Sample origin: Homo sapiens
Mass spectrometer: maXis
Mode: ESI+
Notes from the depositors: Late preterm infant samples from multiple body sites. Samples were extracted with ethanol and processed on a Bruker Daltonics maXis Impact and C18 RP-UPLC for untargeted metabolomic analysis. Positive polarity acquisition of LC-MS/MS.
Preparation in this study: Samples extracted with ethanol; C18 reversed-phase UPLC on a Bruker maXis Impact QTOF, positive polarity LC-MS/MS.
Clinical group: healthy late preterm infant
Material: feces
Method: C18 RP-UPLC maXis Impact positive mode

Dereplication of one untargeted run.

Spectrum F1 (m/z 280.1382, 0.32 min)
msms = {84.081: (0.13, "C5H10N+"), 97.028: (0.09, "C5H5O2+"), 114.091: (0.14, "C6H12NO+"), 127.038: (0.10, "C6H7O3+"), 154.086: (0.12, "C8H12NO2+"), 161.067: 0.25, 198.112: (0.36, "C10H16NO3+"), 216.123: (1.00, "C10H18NO4+"), 244.117: (0.36, "C11H18NO5+"), 262.127: (0.25, "C11H20NO6+")}
ID: C11H22NO7+; most likely C11H21NO7 as [M+H]+. No structure assigned.
Possible structures for C11H21NO7 [M+H]+ (probability): 0.22 CC(C)C(NCC(=O)C(O)C(O)C(O)CO)C(=O)O | 0.20 N-(1-Deoxy-1-fructosyl)valine, CC(C)C(NCC1(O)OC(CO)C(O)C1O)C(=O)O | 0.19 N-(1-deoxy-fructopyranos-1-yl)-valine betaine, CC(C)C(NCC1(O)OCC(O)C(O)C1O)C(=O)O | 0.08 CC(C)C(NC(C=O)C(O)C(O)C(O)CO)C(=O)O | 0.31 not listed

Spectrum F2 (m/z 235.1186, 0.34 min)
msms = {70.066: (0.06, "C4H8N+"), 82.053: 0.09, 83.061: (0.07, "C4H7N2+"), 93.045: (0.06, "C5H5N2+"), 110.071: (1.00, "C5H8N3+"), 154.073: 0.06, 162.102: (0.16, "C9H12N3+"), 207.123: (0.09, "C10H15N4O+"), 217.108: (0.10, "C11H13N4O+"), 235.118: (0.59, "C11H15N4O2+ (precursor)")}
ID: Neutral formula C11H14N4O2 ([M+H]+); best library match Cyclo(his-pro), SMILES C1(=O)C(Cc2cnc[nH]2)NC(=O)C2CCCN12.

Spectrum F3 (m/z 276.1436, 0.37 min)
msms = {86.097: (0.15, "C5H12N+"), 112.039: (0.11, "C5H6NO2+"), 128.106: (0.17, "C7H14NO+"), 143.057: 0.12, 161.068: 0.27, 174.991: 0.13, 193.002: 0.14, 212.128: (0.33, "C11H18NO3+"), 230.138: (1.00, "C11H20NO4+"), 258.133: (0.24, "C12H20NO5+")}
ID: The ion is C12H22NO6+.
Possible structures for C12H23NO7 [M+H-H2O]+ (probability): 0.18 CC(C)CC(NCC(=O)C(O)C(O)C(O)CO)C(=O)O | 0.16 CC(C)CC(NC(C=O)C(O)C(O)C(O)CO)C(=O)O | 0.66 not listed

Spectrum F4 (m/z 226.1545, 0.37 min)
msms = {70.066: (0.15, "C4H8N+"), 84.080: (0.15, "C5H10N+"), 125.071: (0.99, "C6H9N2O+"), 126.074: 0.07, 153.065: (0.08, "C7H9N2O2+"), 154.073: 0.67, 181.133: (0.18, "C10H17N2O+"), 209.128: (1.00, "C11H17N2O2+"), 210.131: 0.08, 226.154: (0.10, "C11H20N3O2+ (precursor)")}
ID: C11H20N3O2+; most likely C11H19N3O2 as [M+H]+. No structure assigned.
Possible structures for C11H19N3O2 [M+H]+ (probability): 0.30 NCCCCC1NC(=O)C2CCCN2C1=O | 0.70 not listed

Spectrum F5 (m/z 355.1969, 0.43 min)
msms = {84.080: (0.14, "C5H10N+"), 116.070: (0.22, "C5H10NO2+"), 129.101: (1.00, "C6H13N2O+"), 130.105: 0.06, 139.086: (0.06, "C7H11N2O+"), 179.116: (0.05, "C10H15N2O+"), 195.112: (0.04, "C10H15N2O2+"), 222.124: (0.08, "C11H16N3O2+"), 240.134: (0.30, "C11H18N3O3+"), 355.200: (0.04, "C16H27N4O5+ (precursor)")}
ID: C16H27N4O5+; most likely C16H26N4O5 as [M+H]+. No structure assigned.
Possible structures for C16H26N4O5 [M+H]+ (probability): 0.21 NCCCCC(NC(=O)C1CCC(=O)N1)C(=O)N1CCCC1C(=O)O (in silico) | 0.79 not listed

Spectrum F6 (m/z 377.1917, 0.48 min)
msms = {116.070: (0.10, "C5H10NO2+"), 149.059: (0.12, "C9H9O2+"), 150.091: (0.14, "C9H12NO+"), 180.102: (0.09, "C10H14NO2+"), 191.022: 0.08, 198.112: (0.19, "C10H16NO3+"), 216.122: (1.00, "C10H18NO4+"), 293.150: (0.24, "C15H21N2O4+"), 341.169: (0.24, "C16H25N2O6+"), 359.180: (0.10, "C16H27N2O7+")}
ID: C16H29N2O8+; most likely C16H28N2O8 as [M+H]+. No structure assigned. Class: Carboxylic acids and derivatives.
Possible structures for C16H28N2O8 [M+H]+ (probability): 0.14 CC(C)C(NCC(=O)C(O)C(O)C(O)CO)C(=O)N1CCCC1C(=O)O (in silico) | 0.86 not listed

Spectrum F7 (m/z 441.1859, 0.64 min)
msms = {116.071: (0.22, "C5H10NO2+"), 136.075: (0.23, "C8H10NO+"), 233.078: 0.17, 262.108: (0.15, "C14H16NO4+"), 279.134: (0.16, "C14H19N2O4+"), 280.117: (1.00, "C14H18NO5+"), 281.119: 0.26, 357.143: (0.36, "C19H21N2O5+"), 405.164: (0.44, "C20H25N2O7+"), 406.166: 0.14}
ID: C20H29N2O9+; most likely C20H28N2O9 as [M+H]+. No structure assigned.
Possible structures for C20H28N2O9 [M+H]+ (probability): 0.07 O=C(CNC(Cc1ccc(O)cc1)C(=O)N1CCCC1C(=O)O)C(O)C(O)C(O)CO (in silico) | 0.06 O=C(O)C1CCCN1C(=O)C(Cc1ccc(O)cc1)NCC1(O)OC(CO)C(O)C1O (in silico) | 0.87 not listed

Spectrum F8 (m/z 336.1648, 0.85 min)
msms = {105.033: (0.17, "C7H5O+"), 125.047: 0.45, 138.053: (0.23, "C7H8NO2+"), 149.058: (0.25, "C9H9O2+"), 194.117: (0.50, "C11H16NO2+"), 212.129: (0.30, "C11H18NO3+"), 240.120: (0.24, "C12H18NO4+"), 272.148: (1.00, "C13H22NO5+"), 300.143: (0.34, "C14H22NO6+"), 318.157: 0.18}
ID: C14H26NO8+; most likely C14H25NO8 as [M+H]+. No structure assigned.

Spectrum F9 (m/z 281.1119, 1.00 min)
msms = {88.039: (0.09, "C3H6NO2+"), 91.054: (0.14, "C7H7+ benzyl/tropylium"), 103.054: (0.11, "C8H7+"), 120.080: (1.00, "C8H10N+ phenylalanine immonium"), 121.084: 0.09, 130.066: (0.10, "C9H8N+"), 166.085: (0.14, "C9H12NO2+"), 172.073: (0.11, "C11H10NO+"), 175.086: (0.21, "C10H11N2O+"), 200.070: (0.18, "C12H10NO2+")}
ID: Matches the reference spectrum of Asp-Phe. Formula C13H16N2O5, ion [M+H]+, structure O=C(O)C(Cc1ccccc1)N=C(O)C(N)CC(=O)O.

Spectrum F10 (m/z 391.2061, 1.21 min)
msms = {116.070: (0.12, "C5H10NO2+"), 164.106: (0.09, "C10H14NO+"), 212.129: (0.17, "C11H18NO3+"), 230.138: (1.00, "C11H20NO4+"), 231.141: 0.16, 233.077: (0.06, "C8H13N2O6+"), 248.146: (0.07, "C11H22NO5+"), 307.164: (0.30, "C16H23N2O4+"), 308.166: 0.06, 355.186: (0.27, "C17H27N2O6+")}
ID: C17H31N2O8+; most likely C17H30N2O8 as [M+H]+. No structure assigned.
Possible structures for C17H30N2O8 [M+H]+ (probability): 0.17 CC(C)CC(NCC(=O)C(O)C(O)C(O)CO)C(=O)N1CCCC1C(=O)O (in silico) | 0.03 CCC(C)C(NCC(=O)C(O)C(O)C(O)CO)C(=O)N1CCCC1C(=O)O (in silico) | 0.80 not listed

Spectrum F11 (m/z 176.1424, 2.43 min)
msms = {91.054: (0.19, "C7H7+"), 115.054: 0.28, 116.061: 0.09, 117.069: (1.00, "C9H9+"), 118.072: 0.07}
ID: The ion is C12H18N+.

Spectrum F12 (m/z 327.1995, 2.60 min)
msms = {89.059: (1.00, "C4H9O2+ from *CCOCCO"), 90.063: 0.05, 99.042: (0.05, "C5H7O2+"), 105.033: (0.09, "C7H5O+"), 133.085: (0.50, "C6H13O3+ from *CCOCCOCCO"), 149.058: (0.06, "C9H9O2+"), 163.072: 0.07, 177.110: (0.20, "C8H17O4+ from *CCOCCOCCOCCO"), 215.023: 0.06, 325.156: 0.12}
ID: Best structure, with high confidence: heptaethylene glycol, OCCOCCOCCOCCOCCOCCOCCO (C14H30O8, [M+H]+).
Possible structures for C14H30O8 [M+H]+ (probability): 0.92 heptaethylene glycol, OCCOCCOCCOCCOCCOCCOCCO | 0.08 not listed

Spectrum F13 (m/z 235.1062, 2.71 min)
msms = {91.054: (0.48, "C7H7+"), 98.973: 0.07, 103.054: (0.25, "C8H7+"), 119.072: 0.07, 120.081: (0.67, "C8H10N+"), 130.064: (1.00, "C9H8N+"), 131.066: 0.08, 144.080: (0.38, "C10H10N+"), 175.084: (0.10, "C10H11N2O+"), 190.085: (0.09, "C11H12NO2+")}
ID: The ion is C12H15N2O3+.
Possible structures for C12H14N2O3 [M+H]+ (probability): 0.07 2-benzyl-6-oxo-1,3-diazinane-4-carboxylic acid, O=C1CC(C(=O)O)NC(Cc2ccccc2)N1 | 0.05 O=C(O)CC1NCC(c2ccccc2)NC1=O (in silico) | 0.88 not listed

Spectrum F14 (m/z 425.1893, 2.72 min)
msms = {116.069: (0.21, "C5H10NO2+"), 120.081: (0.16, "C8H10N+"), 198.090: (0.17, "C13H12NO+"), 246.111: (0.18, "C14H16NO3+"), 264.122: (1.00, "C14H18NO4+"), 265.125: 0.13, 341.148: (0.71, "C19H21N2O4+"), 342.151: 0.11, 389.169: (0.50, "C20H25N2O6+"), 407.179: (0.11, "C20H27N2O7+")}
ID: C20H29N2O8+; most likely C20H28N2O8 as [M+H]+. No structure assigned.
Possible structures for C20H28N2O8 [M+H]+ (probability): 0.19 O=C(CNC(Cc1ccccc1)C(=O)N1CCCC1C(=O)O)C(O)C(O)C(O)CO (in silico) | 0.04 O=C(O)C1CCCN1C(=O)C(Cc1ccccc1)NCC1(O)OC(CO)C(O)C1O (in silico) | 0.77 not listed

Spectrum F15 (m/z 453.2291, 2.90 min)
msms = {105.032: 0.05, 149.058: 0.06, 225.111: 0.05, 236.141: 0.04, 409.172: (0.05, "C16H26N4NaO7+"), 435.218: (0.79, "C19H32N4NaO6+"), 436.221: 0.16, 437.222: 0.05, 451.217: 0.38, 453.229: (1.00, "C19H34N4NaO7+ (precursor)")}
ID: C19H34N4NaO7+; most likely C19H34N4O7 as [M+Na]+. No structure assigned. Another ion of the same compound would help confirm this.

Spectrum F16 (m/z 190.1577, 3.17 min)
msms = {91.054: (0.48, "C7H7+"), 92.057: 0.06, 105.069: (0.04, "C8H9+"), 115.053: 0.17, 116.061: 0.39, 128.062: 0.03, 129.069: 0.16, 130.073: 0.03, 131.084: (1.00, "C10H11+"), 132.087: 0.07}
ID: The ion is C13H20N+.

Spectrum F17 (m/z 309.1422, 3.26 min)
msms = {120.080: (1.00, "C8H10N+"), 121.083: 0.08, 130.064: (0.09, "C9H8N+"), 175.085: (0.15, "C10H11N2O+"), 190.084: (0.06, "C11H12NO2+"), 194.116: (0.21, "C11H16NO2+"), 200.068: (0.09, "C12H10NO2+"), 235.106: (0.11, "C12H15N2O3+"), 293.184: 0.08, 307.150: 0.14}
ID: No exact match. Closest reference: 3-amino-4-((1-methoxy-1-oxo-3-phenylpropan-2-yl)amino)-2-oxobutanoic acid, COC(=O)C(Cc1ccccc1)NCC(N)C(=O)C(=O)O ([M+H]+ 295.1288), shifted by +14.0157 (+CH2). Ion C15H21N2O5+, neutral C15H20N2O5. The link is tentative.

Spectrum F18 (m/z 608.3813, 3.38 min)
msms = {89.059: (0.44, "C4H9O2+"), 133.085: (1.00, "C6H13O3+"), 134.088: 0.08, 177.111: (0.48, "C8H17O4+"), 221.136: (0.13, "C10H21O5+"), 267.155: 0.43, 337.106: 0.08, 365.135: 0.10, 591.357: 0.23, 608.381: (0.10, "C26H58NO14+ (precursor)")}
ID: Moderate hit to HO-PEG13-OH, OCCOCCOCCOCCOCCOCCOCCOCCOCCOCCOCCOCCOCCO; C26H54O14 as [M+NH4]+. The formula is firmer than the structure.

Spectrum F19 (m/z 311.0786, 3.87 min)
msms = {92.049: (0.21, "C6H6N+"), 108.043: (0.36, "C6H6NO+"), 154.060: (0.11, "C6H8N3O2+"), 155.067: 0.07, 156.010: (0.40, "C6H6NO2S+"), 156.076: (1.00, "C6H10N3O2+"), 173.056: (0.07, "C6H9N2O4+"), 218.021: (0.08, "C6H8N3O4S+"), 245.101: (0.11, "C12H13N4O2+"), 311.078: (0.17, "C12H15N4O4S+ (precursor)")}
ID: C12H14N4O4S, seen as [M+H]+. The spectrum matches Sulfadimethoxine, COc1cc(NS(=O)(=O)c2ccc(N)cc2)nc(OC)n1 (MSI level 2). The spectrum does not separate it from Sulfadoxine (COc1ncnc(NS(=O)(=O)c2ccc(N)cc2)c1OC).

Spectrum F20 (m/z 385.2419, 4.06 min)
msms = {70.066: (0.14, "C4H8N+"), 112.086: (0.24, "C5H10N3+"), 116.070: (0.45, "C5H10NO2+"), 130.096: (0.16, "C5H12N3O+"), 147.116: (0.13, "C11H15+"), 158.092: (0.38, "C6H12N3O2+"), 165.126: (0.11, "C11H17O+"), 175.117: (0.99, "C6H15N4O2+"), 308.184: (0.14, "C17H26NO4+"), 385.241: (1.00, "C18H33N4O5+ (precursor)")}
ID: C18H33N4O5+; most likely C18H32N4O5 as [M+H]+. No structure assigned. Class: Carboxylic acids and derivatives.

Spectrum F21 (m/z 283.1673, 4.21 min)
msms = {95.047: (0.06, "C6H7O+"), 105.033: (0.10, "C7H5O+"), 107.048: (1.00, "C7H7O+"), 108.052: 0.11, 121.063: (0.05, "C8H9O+"), 133.063: (0.07, "C9H9O+"), 147.042: (0.10, "C9H7O2+"), 147.082: 0.06, 197.012: 0.11, 215.021: 0.08}
ID: The ion is C19H23O2+.
Possible structures for C19H24O3 [M+H-H2O]+ (probability): 0.10 Centrolobol, Oc1ccc(CCCCC(O)CCc2ccc(O)cc2)cc1 | 0.90 not listed

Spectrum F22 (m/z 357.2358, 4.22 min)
msms = {84.080: (1.00, "C5H10N+"), 105.033: 0.06, 129.101: (0.10, "C6H13N2O+"), 130.085: (0.78, "C6H12NO2+"), 133.100: 0.12, 147.114: (0.33, "C6H15N2O2+"), 193.121: (0.10, "C12H17O2+"), 275.209: 0.10, 293.220: 0.13, 357.237: (0.08, "C18H33N2O5+ (precursor)")}
ID: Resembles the [M+H]+ spectrum of FA 11:1 amide of lysine (m/z 313.2486); the precursor differs by +CO2. That gives C18H32N2O5 ([M+H]+). Likely change: a carboxyl group added. The scaffold is a hypothesis.

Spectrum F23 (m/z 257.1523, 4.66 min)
msms = {85.029: (0.24, "C4H5O2+"), 105.033: (1.00, "C7H5O+"), 105.069: (0.14, "C8H9+"), 119.085: (0.09, "C9H11+"), 144.101: 0.21, 162.111: 0.31, 163.074: (0.45, "C10H11O2+"), 179.000: 0.15, 197.011: 0.30, 215.021: 0.50}
ID: The ion is C17H21O2+.

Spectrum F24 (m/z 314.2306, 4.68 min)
msms = {85.028: (0.37, "C4H5O2+"), 105.033: (0.42, "C7H5O+"), 107.085: 0.03, 109.100: 0.03, 135.117: 0.04, 144.101: (0.06, "C7H14NO2+"), 149.058: (1.00, "C9H9O2+"), 150.061: 0.11, 255.159: 0.03, 314.231: (0.08, "C17H32NO4+ (precursor)")}
ID: The ion is C17H32NO4+.

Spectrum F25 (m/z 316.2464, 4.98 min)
msms = {85.028: (1.00, "C4H5O2+"), 86.032: 0.04, 95.085: 0.03, 105.033: (0.24, "C7H5O+"), 144.101: (0.12, "C7H14NO2+"), 149.058: (0.65, "C9H9O2+"), 150.062: 0.07, 155.142: (0.07, "C10H19O+"), 257.173: (0.13, "C14H25O4+"), 316.247: (0.29, "C17H34NO4+ (precursor)")}
ID: acylcarnitine; CAR 10:0; C17H33NO4; [M+H]+.

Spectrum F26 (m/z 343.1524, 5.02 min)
msms = {105.033: (1.00, "C7H5O+"), 106.036: 0.07, 135.045: (0.09, "C8H7O2+"), 149.059: (0.11, "C9H9O2+"), 163.073: (0.87, "C10H11O2+"), 164.076: 0.08, 179.070: (0.08, "C10H11O3+"), 247.082: 0.09, 269.103: 0.07, 273.136: 0.06}
ID: The ion is C20H23O5+. Class: Benzene and substituted derivatives.
Possible structures for C20H22O5 [M+H]+ (probability): 0.30 Di(propylene glycol) dibenzoate, CC(COCC(C)OC(=O)c1ccccc1)OC(=O)c1ccccc1 | 0.22 2-(2-benzoyloxypropoxy)propyl benzoate, CC(COC(=O)c1ccccc1)OCC(C)OC(=O)c1ccccc1 | 0.12 3-(3-benzoyloxypropoxy)propyl benzoate, O=C(OCCCOCCCOC(=O)c1ccccc1)c1ccccc1 | 0.06 2-(1-benzoyloxypropan-2-yloxy)propyl benzoate, CC(COC(=O)c1ccccc1)OC(C)COC(=O)c1ccccc1 | 0.30 not listed

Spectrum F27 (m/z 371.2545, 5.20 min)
msms = {119.084: (0.24, "C9H11+"), 145.100: (0.18, "C11H13+"), 157.100: (0.15, "C12H13+"), 199.147: (0.23, "C15H19+"), 213.164: (0.20, "C16H21+"), 227.176: (0.20, "C17H23+"), 245.151: (0.16, "C16H21O2+"), 254.204: 0.29, 355.260: 1.00, 371.253: (0.27, "C24H35O3+ (precursor)")}
ID: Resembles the [M+H-2H2O]+ spectrum of cholic acid (CC(CCC(=O)O)C1CCC2C3C(O)CC4CC(O)CCC4(C)C3CC(O)C12C, m/z 373.2737); the precursor differs by -H2. Ion formula C24H35O3+. The formula is firmer than the structure.

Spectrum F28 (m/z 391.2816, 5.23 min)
msms = {119.085: (0.14, "C9H11+"), 133.101: (0.13, "C10H13+"), 147.115: (0.14, "C11H15+"), 149.061: 0.11, 159.113: 0.17, 161.130: (0.17, "C12H17+"), 213.161: (0.22, "C16H21+"), 241.194: (0.12, "C18H25+"), 355.260: (1.00, "C24H35O2+"), 356.264: 0.25}
ID: The ion is C24H39O4+.

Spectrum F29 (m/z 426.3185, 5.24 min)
msms = {145.100: (0.07, "C11H13+"), 159.116: (0.06, "C12H15+"), 161.133: (0.08, "C12H17+"), 213.163: (0.12, "C16H21+"), 245.152: 0.09, 337.251: (0.08, "C24H33O+"), 355.262: (1.00, "C24H35O2+"), 356.266: 0.26, 373.270: (0.09, "C24H37O3+"), 395.075: 0.09}
ID: The ion is C24H44NO5+.

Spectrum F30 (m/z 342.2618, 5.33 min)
msms = {85.028: (1.00, "C4H5O2+"), 86.032: 0.06, 93.068: (0.06, "C7H9+"), 105.033: (0.49, "C7H5O+"), 121.102: (0.06, "C9H13+"), 144.100: (0.17, "C7H14NO2+"), 163.074: (0.42, "C10H11O2+"), 163.148: (0.12, "C12H19+"), 283.188: (0.14, "C16H27O4+"), 342.262: (0.40, "C19H36NO4+ (precursor)")}
ID: acylcarnitine; CAR 12:1; C19H35NO4; [M+H]+.

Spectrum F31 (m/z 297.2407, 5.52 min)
msms = {81.070: (0.28, "C6H9+"), 83.086: (0.31, "C6H11+"), 93.070: (0.31, "C7H9+"), 95.086: (0.26, "C7H11+"), 107.085: (0.30, "C8H11+"), 109.100: (0.35, "C8H13+"), 121.100: (0.35, "C9H13+"), 133.063: (1.00, "C9H9O+"), 135.115: (0.27, "C10H15+"), 149.131: (0.36, "C11H17+")}
ID: The ion is C18H33O3+.

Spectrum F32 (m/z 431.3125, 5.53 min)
msms = {105.068: (0.05, "C8H9+"), 107.084: 0.04, 133.064: (1.00, "C9H9O+"), 133.097: 0.03, 134.068: 0.08, 151.075: 0.03, 297.131: 0.03, 413.302: (0.11, "C27H41O3+"), 414.304: 0.04, 429.282: 0.05}
ID: The ion is C27H43O4+.

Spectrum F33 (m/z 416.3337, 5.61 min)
msms = {85.028: (0.61, "C4H5O2+"), 105.033: (0.19, "C7H5O+"), 144.100: (0.15, "C7H14NO2+"), 149.059: (0.21, "C9H9O2+"), 151.109: (0.11, "C10H15O+"), 173.092: 0.10, 259.082: 0.10, 353.197: 0.11, 413.293: 0.13, 416.335: (1.00, "C23H46NO5+ (precursor)")}
ID: Lipid: CAR 16:0;O (C23H45NO5, [M+H]+).

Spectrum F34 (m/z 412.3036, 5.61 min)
msms = {85.027: (0.56, "C4H5O2+"), 105.033: (0.30, "C7H5O+"), 109.102: (0.20, "C8H13+"), 121.099: 0.19, 144.099: 0.17, 161.130: 0.14, 163.149: (0.18, "C12H19+"), 189.164: (0.16, "C14H21+"), 410.283: 0.31, 412.304: (1.00, "C23H42NO5+ (precursor)")}
ID: acylcarnitine; CAR 16:2;O; C23H41NO5; [M+H]+.

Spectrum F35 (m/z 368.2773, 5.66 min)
msms = {81.070: (0.08, "C6H9+"), 85.028: (1.00, "C4H5O2+"), 95.085: (0.09, "C7H11+"), 109.100: (0.05, "C8H13+"), 119.084: (0.05, "C9H11+"), 123.117: (0.04, "C9H15+"), 133.100: (0.07, "C10H13+"), 144.100: (0.18, "C7H14NO2+"), 189.163: (0.10, "C14H21+"), 368.278: (0.58, "C21H38NO4+ (precursor)")}
ID: Fragments are those of a acylcarnitine. Mass fits CAR 14:2, C21H37NO4, as [M+H]+.

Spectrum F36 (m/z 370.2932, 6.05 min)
msms = {85.028: (1.00, "C4H5O2+"), 97.066: (0.06, "C6H9O+"), 105.033: (0.22, "C7H5O+"), 121.100: (0.08, "C9H13+"), 135.115: (0.07, "C10H15+"), 144.101: (0.23, "C7H14NO2+"), 149.059: (0.44, "C9H9O2+"), 191.177: (0.10, "C14H23+"), 311.218: (0.16, "C18H31O4+"), 370.294: (0.68, "C21H40NO4+ (precursor)")}
ID: acylcarnitine; CAR 14:1; C21H39NO4; [M+H]+.

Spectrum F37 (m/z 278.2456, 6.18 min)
msms = {105.035: 0.11, 106.062: 0.07, 107.072: 0.31, 108.079: (0.08, "C7H10N+"), 120.080: (0.16, "C8H10N+"), 134.095: (0.13, "C9H12N+"), 197.008: 0.06, 260.236: (1.00, "C18H30N+"), 261.237: 0.10, 278.246: (0.47, "C18H32NO+ (precursor)")}
ID: C18H32NO+; most likely C18H31NO as [M+H]+. No structure assigned.
Possible structures for C18H31NO [M+H]+ (probability): 0.10 2-(decylamino)-1-phenylethanol, CCCCCCCCCCNCC(O)c1ccccc1 | 0.90 not listed

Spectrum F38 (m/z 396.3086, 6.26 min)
msms = {85.028: (0.95, "C4H5O2+"), 105.033: (0.10, "C7H5O+"), 109.100: (0.14, "C8H13+"), 144.102: (0.21, "C7H14NO2+"), 149.059: (0.20, "C9H9O2+"), 197.010: 0.18, 215.021: 0.21, 355.218: 0.15, 373.227: 0.20, 396.309: (1.00, "C23H42NO4+ (precursor)")}
ID: The ion is C23H42NO4+.
